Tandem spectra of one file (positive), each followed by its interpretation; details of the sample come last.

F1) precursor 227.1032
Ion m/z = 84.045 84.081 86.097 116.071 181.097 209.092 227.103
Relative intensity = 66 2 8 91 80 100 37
ann = [C4H6NO+] - [C5H12N+] [C5H10NO2+] [C9H13N2O2+] [C10H13N2O3+] [C10H15N2O4+ (precursor)]
What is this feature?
Composition C10H15N2O4+; not identified further. Likely class: Carboxylic acids and derivatives. Estimated probability 1.00. Observed at 45 s.

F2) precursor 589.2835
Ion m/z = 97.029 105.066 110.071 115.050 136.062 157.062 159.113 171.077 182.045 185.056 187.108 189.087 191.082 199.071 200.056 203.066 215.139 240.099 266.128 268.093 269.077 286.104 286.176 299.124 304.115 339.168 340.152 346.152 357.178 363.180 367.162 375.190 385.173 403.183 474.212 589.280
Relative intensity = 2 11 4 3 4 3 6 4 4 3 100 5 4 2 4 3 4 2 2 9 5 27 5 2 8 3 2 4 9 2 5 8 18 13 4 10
ann = - [C3H9N2O2+] [C5H8N3+] - - - [C7H15N2O2+] - - - [C8H15N2O3+] [C7H13N2O4+] [C10H11N2O2+] - [C8H10NO5+] - - - - [C11H14N3O5+] [C11H13N2O6+] [C11H16N3O6+] [C13H24N3O4+] - [C11H18N3O7+] - - - - - [C16H23N4O6+] - - [C16H27N4O8+] - [C24H41N6O11+ (precursor)]
What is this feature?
Ion C24H41N6O11+, likely [M+H]+ of C24H40N6O11; structure open. Likely class: Carboxylic acids and derivatives. Estimated probability 0.91. Observed at 43 s.
Ranked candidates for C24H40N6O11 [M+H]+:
CC(NC(=O)C1CCCN1C(=O)C(NC(=O)C(NC(=O)C(CC(=O)O)NC(=O)C(N)CO)C(C)O)C(C)C)C(=O)O (in silico) 11%
not listed 89%

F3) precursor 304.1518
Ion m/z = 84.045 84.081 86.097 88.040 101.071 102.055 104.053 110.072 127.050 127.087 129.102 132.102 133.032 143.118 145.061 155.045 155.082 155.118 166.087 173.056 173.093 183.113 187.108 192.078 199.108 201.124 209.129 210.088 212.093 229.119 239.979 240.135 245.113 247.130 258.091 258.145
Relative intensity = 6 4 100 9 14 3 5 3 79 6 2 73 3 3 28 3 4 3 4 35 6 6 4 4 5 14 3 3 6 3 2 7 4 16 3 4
ann = [C4H6NO+] [C5H10N+] [C5H12N+] [C3H6NO2+] [C4H9N2O+] - - - [C5H7N2O2+] [C6H11N2O+] - [C6H14NO2+] - - [C5H9N2O3+] - - - [C9H12NO2+] [C6H9N2O4+] [C7H13N2O3+] [C9H15N2O2+] - - [C9H15N2O3+] [C9H17N2O3+] - - [C10H14NO4+] - - [C11H18N3O3+] - [C10H19N2O5+] - -
Annotation?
Ion C12H22N3O6+, likely [M+H]+ of C12H21N3O6; structure open. Estimated probability 0.95. Observed at 44 s.
Ranked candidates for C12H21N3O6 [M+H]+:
Gly-Asp-Leu, CC(C)CC(NC(=O)C(CC(=O)O)NC(=O)CN)C(=O)O 11%
Gly-Asp-Ile, CCC(C)C(NC(=O)C(CC(=O)O)NC(=O)CN)C(=O)O 11%
not listed 78%

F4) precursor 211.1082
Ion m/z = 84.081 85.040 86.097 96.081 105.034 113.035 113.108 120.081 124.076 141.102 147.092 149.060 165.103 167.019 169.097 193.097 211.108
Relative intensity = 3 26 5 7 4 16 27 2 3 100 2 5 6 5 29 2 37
ann = - [C3H5N2O+] [C5H12N+] [C6H10N+] - [C4H5N2O2+] [C6H13N2+] - - [C7H13N2O+] - [C9H9O2+] [C9H13N2O+] - [C8H13N2O2+] - [C10H15N2O3+ (precursor)]
Identity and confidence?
Composition C10H15N2O3+; not identified further. Likely class: Carboxylic acids and derivatives. Estimated probability 0.94. Observed at 44 s.

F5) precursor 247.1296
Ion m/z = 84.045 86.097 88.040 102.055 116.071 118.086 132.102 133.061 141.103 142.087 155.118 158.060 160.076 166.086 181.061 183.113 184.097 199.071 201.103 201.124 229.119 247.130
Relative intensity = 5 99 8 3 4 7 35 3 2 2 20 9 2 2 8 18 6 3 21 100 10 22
ann = [C4H6NO+] [C5H12N+] [C3H6NO2+] - - [C5H12NO2+] [C6H14NO2+] - - - [C8H15N2O+] [C10H8NO+] - - [C8H9N2O3+] [C9H15N2O2+] [C9H14NO3+] - - [C9H17N2O3+] [C10H17N2O4+] [C10H19N2O5+ (precursor)]
Identity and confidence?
Composition C10H19N2O5+; not identified further. Estimated probability 1.00. Observed at 42 s.

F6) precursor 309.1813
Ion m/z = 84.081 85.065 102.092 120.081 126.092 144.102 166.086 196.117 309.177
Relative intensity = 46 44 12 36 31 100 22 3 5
ann = [C5H10N+] [C5H9O+] [C5H12NO+] [C8H10N+] [C7H12NO+] [C7H14NO2+] [C9H12NO2+] - -
Identity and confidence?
Ion formula probably C16H25N2O4+. Estimated probability 0.60. Observed at 38 s.

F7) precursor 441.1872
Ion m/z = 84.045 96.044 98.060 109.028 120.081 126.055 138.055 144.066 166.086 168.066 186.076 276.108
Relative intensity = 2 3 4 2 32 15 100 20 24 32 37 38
ann = - - [C5H8NO+] - [C8H10N+] [C6H8NO2+] [C7H8NO2+] [C6H10NO3+] [C9H12NO2+] [C8H10NO3+] [C8H12NO4+] [C11H18NO7+]
Identity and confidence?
Ion C20H29N2O9+, likely [M+H]+ of C20H28N2O9; structure open. Estimated probability 1.00. Observed at 31 s.

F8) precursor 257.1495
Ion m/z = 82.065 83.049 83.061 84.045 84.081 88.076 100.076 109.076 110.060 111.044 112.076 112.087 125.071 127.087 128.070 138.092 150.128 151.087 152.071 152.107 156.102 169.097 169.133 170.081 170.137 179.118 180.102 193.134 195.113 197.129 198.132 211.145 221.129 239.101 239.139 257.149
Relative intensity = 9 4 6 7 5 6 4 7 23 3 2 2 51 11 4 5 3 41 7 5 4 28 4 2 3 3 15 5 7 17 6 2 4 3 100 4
ann = [C5H8N+] [C5H7O+] [C4H7N2+] [C4H6NO+] [C5H10N+] [C4H10NO+] [C5H10NO+] [C6H9N2+] [C6H8NO+] - - - [C6H9N2O+] [C6H11N2O+] [C6H10NO2+] [C8H12NO+] - [C8H11N2O+] [C8H10NO2+] [C9H14NO+] - [C8H13N2O2+] - - - - [C10H14NO2+] [C11H17N2O+] [C10H15N2O2+] [C10H17N2O2+] - - [C12H17N2O2+] - [C12H19N2O3+] [C12H21N2O4+ (precursor)]
What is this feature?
Ion formula probably C12H21N2O4+. This ion alone may not settle the call. Estimated probability 0.89. Observed at 34 s.

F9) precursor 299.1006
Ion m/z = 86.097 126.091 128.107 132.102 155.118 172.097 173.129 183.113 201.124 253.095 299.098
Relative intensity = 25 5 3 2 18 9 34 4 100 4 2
ann = [C5H12N+] [C7H12NO+] - - [C8H15N2O+] [C8H14NO3+] [C8H17N2O2+] - [C9H17N2O3+] - [C9H20N2O7P+ (precursor)]
What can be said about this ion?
Ion C9H20N2O7P+, likely [M+H]+ of C9H19N2O7P; structure open. Likely class: Carboxylic acids and derivatives. Estimated probability 0.99. Observed at 46 s.

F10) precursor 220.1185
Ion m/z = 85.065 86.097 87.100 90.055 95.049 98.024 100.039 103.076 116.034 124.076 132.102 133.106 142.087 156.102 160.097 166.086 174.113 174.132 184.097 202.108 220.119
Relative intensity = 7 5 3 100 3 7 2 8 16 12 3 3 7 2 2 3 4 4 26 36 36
ann = [C5H9O+] [C5H12N+] - [C3H8NO2+] [C6H7O+] [C4H4NO2+] [C4H6NO2+] [C5H11O2+ (piece *C(O)C(C)(C)CO)] [C4H6NO3+ (piece *C(=O)NCCC(=O)O)] [C7H10NO+] - - [C7H12NO2+] [C8H14NO2+] [C7H14NO3+ (piece *CNC(=O)C(O)C(C)(C)CO)] [C9H12NO2+] [C8H16NO3+] - [C9H14NO3+] [C9H16NO4+] [C9H18NO5+ (precursor)]
Which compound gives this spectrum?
pantothenic acid, C9H17NO5, [M+H]+, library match (level 2). SMILES CC(C)(CO)C(O)C(=O)NCCC(=O)O. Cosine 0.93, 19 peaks. Observed at 46 s.

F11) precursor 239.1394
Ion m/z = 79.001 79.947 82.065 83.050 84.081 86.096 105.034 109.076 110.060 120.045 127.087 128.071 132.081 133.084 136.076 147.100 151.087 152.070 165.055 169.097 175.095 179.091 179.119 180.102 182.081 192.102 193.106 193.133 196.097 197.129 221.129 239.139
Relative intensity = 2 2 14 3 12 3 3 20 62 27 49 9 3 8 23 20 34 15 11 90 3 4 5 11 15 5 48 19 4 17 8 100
ann = - - [C5H8N+] - [C5H10N+] - - [C6H9N2+] [C6H8NO+] [C7H6NO+] [C6H11N2O+] [C6H10NO2+] - - [C8H10NO+] - [C8H11N2O+] [C8H10NO2+] [C9H9O3+] [C8H13N2O2+] - - [C10H15N2O+] [C10H14NO2+] [C9H12NO3+] [C11H14NO2+] - [C11H17N2O+] [C10H14NO3+] [C10H17N2O2+] [C12H17N2O2+] [C12H19N2O3+ (precursor)]
Best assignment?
Composition C12H19N2O3+; not identified further. Estimated probability 0.95. Observed at 40 s.

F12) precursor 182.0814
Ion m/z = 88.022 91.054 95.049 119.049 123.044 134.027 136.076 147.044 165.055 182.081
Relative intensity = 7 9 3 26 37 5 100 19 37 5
ann = - [C7H7+] [C6H7O+] [C8H7O+] [C7H7O2+] - [C8H10NO+] [C9H7O2+] [C9H9O3+] [C9H12NO3+ (precursor)]
What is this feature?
[M+H]+, C9H11NO3, NC(Cc1ccc(O)cc1)C(=O)O, Tyrosine [level 2]. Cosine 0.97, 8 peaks. Observed at 32 s.

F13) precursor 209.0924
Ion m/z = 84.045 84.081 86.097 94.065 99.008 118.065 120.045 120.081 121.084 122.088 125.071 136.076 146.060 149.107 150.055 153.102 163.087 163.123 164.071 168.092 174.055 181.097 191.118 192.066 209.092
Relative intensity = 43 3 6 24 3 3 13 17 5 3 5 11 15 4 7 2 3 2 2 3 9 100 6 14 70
ann = [C4H6NO+] - - [C6H8N+] - - [C7H6NO+] [C8H10N+] - - [C6H9N2O+] [C8H10NO+] [C9H8NO+] - [C8H8NO2+] - - - - - [C10H8NO2+] [C9H13N2O2+] - [C10H10NO3+] [C10H13N2O3+ (precursor)]
Annotation?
Composition C10H13N2O3+; not identified further. Estimated probability 1.00. Observed at 39 s.

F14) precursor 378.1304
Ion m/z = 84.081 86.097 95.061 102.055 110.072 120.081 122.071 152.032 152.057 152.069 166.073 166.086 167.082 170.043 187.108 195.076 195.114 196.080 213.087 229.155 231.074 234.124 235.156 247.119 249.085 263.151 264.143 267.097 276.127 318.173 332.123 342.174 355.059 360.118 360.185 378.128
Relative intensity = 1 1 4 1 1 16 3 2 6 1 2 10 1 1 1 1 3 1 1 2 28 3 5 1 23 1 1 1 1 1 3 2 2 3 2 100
ann = [C5H10N+] - [C5H7N2+] - - [C8H10N+] [C6H8N3+] - [C7H8N2O2+•] - - [C9H12NO2+] [C8H11N2O2+] - - [C9H11N2O3+] [C10H15N2O2+] - - - [C9H13NO6+•] [C12H16N3O2+] - - - - - - - - [C16H18N3O5+] - - [C17H18N3O6+] - [C17H20N3O7+ (precursor)]
Identity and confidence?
Ion C17H20N3O7+; neutral C17H19N3O7, RDBE 10; structure open. Observed at 37 s.

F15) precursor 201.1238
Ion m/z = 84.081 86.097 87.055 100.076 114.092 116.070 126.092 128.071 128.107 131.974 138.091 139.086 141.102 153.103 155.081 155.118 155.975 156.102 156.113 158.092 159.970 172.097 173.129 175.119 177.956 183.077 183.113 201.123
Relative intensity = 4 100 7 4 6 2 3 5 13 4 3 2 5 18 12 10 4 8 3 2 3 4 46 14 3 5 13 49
ann = - [C5H12N+] [C3H7N2O+] - [C6H12NO+] - - [C6H10NO2+] [C7H14NO+] - - - [C7H13N2O+] [C8H13N2O+] [C7H11N2O2+] [C8H15N2O+] - [C8H14NO2+] - - - - [C8H17N2O2+] - - - [C9H15N2O2+] [C9H17N2O3+ (precursor)]
What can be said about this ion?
Composition C9H17N2O3+; not identified further. Likely class: Carboxylic acids and derivatives. Possibly formed in the source. Estimated probability 1.00. Observed at 47 s.

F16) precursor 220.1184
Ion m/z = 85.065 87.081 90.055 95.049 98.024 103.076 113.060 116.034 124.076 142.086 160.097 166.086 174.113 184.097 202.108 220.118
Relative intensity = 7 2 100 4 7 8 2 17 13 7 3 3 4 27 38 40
ann = [C5H9O+] [C5H11O+] [C3H8NO2+] [C6H7O+] [C4H4NO2+] [C5H11O2+ (piece *C(O)C(C)(C)CO)] [C6H9O2+] [C4H6NO3+ (piece *C(=O)NCCC(=O)O)] [C7H10NO+] [C7H12NO2+] [C7H14NO3+ (piece *CNC(=O)C(O)C(C)(C)CO)] [C9H12NO2+] [C8H16NO3+] [C9H14NO3+] [C9H16NO4+] [C9H18NO5+ (precursor)]
What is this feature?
Putatively pantothenic acid (C9H17NO5, [M+H]+): CC(C)(CO)C(O)C(=O)NCCC(=O)O. Observed at 40 s.

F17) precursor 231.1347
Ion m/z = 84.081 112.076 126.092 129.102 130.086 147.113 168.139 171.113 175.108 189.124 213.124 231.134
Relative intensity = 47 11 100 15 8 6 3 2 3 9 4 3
ann = [C5H10N+] [C6H10NO+] [C7H12NO+] [C6H13N2O+] [C6H12NO2+] [C6H15N2O2+] - - - [C8H17N2O3+] - [C10H19N2O4+ (precursor)]
Annotation?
Composition C10H19N2O4+; not identified further. Likely class: Carboxylic acids and derivatives. Estimated probability 1.00. Observed at 38 s.

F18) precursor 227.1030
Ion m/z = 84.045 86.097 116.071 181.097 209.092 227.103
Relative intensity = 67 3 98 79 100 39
ann = [C4H6NO+] - [C5H10NO2+] [C9H13N2O2+] [C10H13N2O3+] [C10H15N2O4+ (precursor)]
Annotation?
Composition C10H15N2O4+; not identified further. Estimated probability 1.00. Observed at 39 s.

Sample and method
Species: Bacillus subtilis
Mass spectrometer: Q Exactive
Study: Bacillus-Fungus interaction IV
Tags: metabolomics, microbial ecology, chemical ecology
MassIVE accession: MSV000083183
